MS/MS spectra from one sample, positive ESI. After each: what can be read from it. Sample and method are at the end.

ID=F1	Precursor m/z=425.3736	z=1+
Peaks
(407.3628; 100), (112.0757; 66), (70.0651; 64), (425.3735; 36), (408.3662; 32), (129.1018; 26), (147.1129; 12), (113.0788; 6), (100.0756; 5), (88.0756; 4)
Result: C25H49N2O3+; most likely C25H48N2O3 as [M+H]+. No structure assigned. Estimated probability 0.85. Elutes at 841 s.
Assigned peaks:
- 425.3735: precursor
- 407.3628: C25H47N2O2+ (H2O lost)
- 147.1129: C6H15N2O2+
- 129.1018: C6H13N2O+
- 112.0757: C6H10NO+
- 100.0756: C5H10NO+
- 70.0651: C4H8N+

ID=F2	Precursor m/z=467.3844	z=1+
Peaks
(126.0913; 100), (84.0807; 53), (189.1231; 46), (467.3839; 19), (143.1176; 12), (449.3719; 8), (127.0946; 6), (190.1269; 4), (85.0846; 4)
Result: C27H51N2O4+; most likely C27H50N2O4 as [M+H]+. No structure assigned. Estimated probability 0.90. Elutes at 853 s.
Assigned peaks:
- 467.3839: precursor
- 449.3719: C27H49N2O3+ (H2O lost)
- 189.1231: C8H17N2O3+
- 143.1176: C7H15N2O+
- 126.0913: C7H12NO+
- 84.0807: C5H10N+

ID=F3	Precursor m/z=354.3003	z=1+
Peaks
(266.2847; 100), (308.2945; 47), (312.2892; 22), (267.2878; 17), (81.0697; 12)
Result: C21H40NO3+; most likely C21H39NO3 as [M+H]+. No structure assigned. Likely class: Carboxylic acids and derivatives. Estimated probability 0.93. Elutes at 875 s.
Structure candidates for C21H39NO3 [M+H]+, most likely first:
- CCCCCCCCC=CCCCCCCCC(NC(C)=O)C(=O)O (in silico) 16%
- not listed 84%
Assigned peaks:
- 312.2892: C19H38NO2+ (C2H2O lost)
- 308.2945: C20H38NO+ (CH2O2 lost)
- 266.2847: C18H36N+ (C3H4O3 lost)
- 81.0697: C6H9+

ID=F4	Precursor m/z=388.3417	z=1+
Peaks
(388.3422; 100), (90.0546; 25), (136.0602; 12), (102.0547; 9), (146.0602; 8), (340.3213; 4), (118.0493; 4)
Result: Ion formula C22H46NO4+; adduct and structure open. Likely class: Carboxylic acids and derivatives. Estimated probability 0.97. Elutes at 878 s.
Assigned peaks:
- 388.3422: precursor
- 340.3213: C21H42NO2+ (CH4O2 lost)
- 136.0602: C4H10NO4+
- 118.0493: C4H8NO3+
- 102.0547: C4H8NO2+
- 90.0546: C3H8NO2+

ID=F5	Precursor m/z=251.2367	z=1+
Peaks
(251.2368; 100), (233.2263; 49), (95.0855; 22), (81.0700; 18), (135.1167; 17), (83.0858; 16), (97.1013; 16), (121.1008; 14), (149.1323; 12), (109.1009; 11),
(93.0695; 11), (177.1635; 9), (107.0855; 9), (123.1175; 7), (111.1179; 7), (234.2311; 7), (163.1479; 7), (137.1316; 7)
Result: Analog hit: FA 18:1 | [M+H-H2O]+ | delta -14.0157 | -CH2. That gives C17H31O+. The link is tentative. Elutes at 930 s.
Assigned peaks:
- 251.2368: precursor
- 233.2263: C17H29+ (H2O lost)
- 177.1635: C13H21+ (C4H10O lost)
- 163.1479: C12H19+ (C5H12O lost)
- 149.1323: C11H17+
- 137.1316: C10H17+
- 135.1167: C10H15+
- 123.1175: C9H15+
- 121.1008: C9H13+
- 109.1009: C8H13+
- 107.0855: C8H11+
- 97.1013: C7H13+
- 95.0855: C7H11+
- 93.0695: C7H9+
- 83.0858: C6H11+
- 81.0700: C6H9+

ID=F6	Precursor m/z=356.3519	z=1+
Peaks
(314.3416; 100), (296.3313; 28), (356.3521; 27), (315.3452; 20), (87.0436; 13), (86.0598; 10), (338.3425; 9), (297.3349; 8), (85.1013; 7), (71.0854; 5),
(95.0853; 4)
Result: C22H46NO2+; most likely C22H45NO2 as [M+H]+. No structure assigned. Estimated probability 0.94. Elutes at 1013 s.
Structure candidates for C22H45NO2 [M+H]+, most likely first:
- CCCCCCCCCCCCCCCCCCN(CCO)C(C)=O (in silico) 17%
- N-[11-(hydroxymethyl)octadecyl]-N-methylacetamide, CCCCCCCC(CO)CCCCCCCCCCN(C)C(C)=O 3%
- not listed 80%
Assigned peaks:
- 356.3521: precursor
- 338.3425: C22H44NO+ (H2O lost)
- 314.3416: C20H44NO+ (C2H2O lost)
- 296.3313: C20H42N+ (C2H4O2 lost)
- 87.0436: C4H7O2+
- 86.0598: C4H8NO+
- 85.1013: C6H13+
- 71.0854: C5H11+

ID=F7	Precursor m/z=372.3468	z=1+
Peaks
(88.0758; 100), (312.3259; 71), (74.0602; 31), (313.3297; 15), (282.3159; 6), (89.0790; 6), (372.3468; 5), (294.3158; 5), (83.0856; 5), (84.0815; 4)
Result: C22H46NO3+; most likely C22H45NO3 as [M+H]+. No structure assigned. Estimated probability 0.94. Elutes at 1105 s.
Assigned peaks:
- 372.3468: precursor
- 312.3259: C20H42NO+ (C2H4O2 lost)
- 294.3158: C20H40N+ (C2H6O3 lost)
- 282.3159: C19H40N+ (C3H6O3 lost)
- 88.0758: C4H10NO+
- 84.0815: C5H10N+
- 83.0856: C6H11+
- 74.0602: C3H8NO+

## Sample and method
Organism: Burkholderia
Instrument: impact
Preparation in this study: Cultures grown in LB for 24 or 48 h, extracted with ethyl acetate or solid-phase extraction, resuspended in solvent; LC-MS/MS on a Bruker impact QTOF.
Medium: LB
Extract: ethyl acetate
Time: 48 h
Study: Burkholderia trimethoprim LB
MassIVE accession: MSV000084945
